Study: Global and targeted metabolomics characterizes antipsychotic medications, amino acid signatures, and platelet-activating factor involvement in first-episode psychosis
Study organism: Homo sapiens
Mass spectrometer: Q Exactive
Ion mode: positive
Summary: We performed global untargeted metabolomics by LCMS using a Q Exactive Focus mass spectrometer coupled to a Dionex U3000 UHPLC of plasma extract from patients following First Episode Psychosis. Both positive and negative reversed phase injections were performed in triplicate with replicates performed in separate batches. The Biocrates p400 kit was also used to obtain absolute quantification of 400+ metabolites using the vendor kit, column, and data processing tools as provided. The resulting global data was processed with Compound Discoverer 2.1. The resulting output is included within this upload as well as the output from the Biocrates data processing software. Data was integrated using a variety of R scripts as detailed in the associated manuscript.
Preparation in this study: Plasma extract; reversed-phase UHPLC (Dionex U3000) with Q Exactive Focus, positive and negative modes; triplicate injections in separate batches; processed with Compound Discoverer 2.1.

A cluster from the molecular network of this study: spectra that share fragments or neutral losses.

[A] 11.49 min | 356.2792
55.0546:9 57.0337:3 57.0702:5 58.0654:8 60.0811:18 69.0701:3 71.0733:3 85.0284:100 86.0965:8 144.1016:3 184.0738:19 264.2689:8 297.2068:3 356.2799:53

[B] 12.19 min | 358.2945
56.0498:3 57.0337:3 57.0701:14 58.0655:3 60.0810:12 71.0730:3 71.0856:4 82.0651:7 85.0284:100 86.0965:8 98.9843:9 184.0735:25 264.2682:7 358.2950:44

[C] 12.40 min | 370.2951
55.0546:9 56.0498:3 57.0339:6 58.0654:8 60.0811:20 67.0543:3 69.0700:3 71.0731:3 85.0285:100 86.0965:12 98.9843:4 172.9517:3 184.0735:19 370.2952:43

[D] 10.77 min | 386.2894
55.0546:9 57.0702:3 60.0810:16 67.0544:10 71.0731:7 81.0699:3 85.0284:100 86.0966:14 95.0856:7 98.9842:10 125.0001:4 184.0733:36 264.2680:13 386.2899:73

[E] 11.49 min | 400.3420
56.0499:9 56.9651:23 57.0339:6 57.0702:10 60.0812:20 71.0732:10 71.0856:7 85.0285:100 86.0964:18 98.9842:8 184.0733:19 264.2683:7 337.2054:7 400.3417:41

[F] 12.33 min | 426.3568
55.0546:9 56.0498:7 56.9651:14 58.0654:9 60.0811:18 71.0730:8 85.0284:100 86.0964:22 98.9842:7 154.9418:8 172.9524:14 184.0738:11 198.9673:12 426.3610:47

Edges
D vs A: delta m/z 30.0102, +CH2O
B vs A: delta m/z 2.0154, +H2
C vs A: delta m/z 14.0159, +CH2
F vs A: delta m/z 70.0776, +C5H10
E vs C: delta m/z 30.0469, +C2H6

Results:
D: CAR 14:1;O, C21H39NO5, [M+H]+; acylcarnitine by its class-specific fragments.
A: Lipid: CAR 13:1 (C20H37NO4, [M+H]+).
B: Ion formula C20H40NO4+; adduct and structure open. Likely class: Fatty Acyls.
C: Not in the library, but it fragments like CAR 12:0 offset by +26.0157 = +C2H2. 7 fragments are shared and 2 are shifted. Ion C21H40NO4+, neutral C21H39NO4. The scaffold is a hypothesis.
F: Ion formula C25H48NO4+; adduct and structure open. Likely class: Fatty Acyls.
E: Level 3: C23H45NO4 | [M+H]+ | CAR 16:0 or isomer. Branching and the place of the chain on the backbone are not determined. Compound class: acylcarnitine.
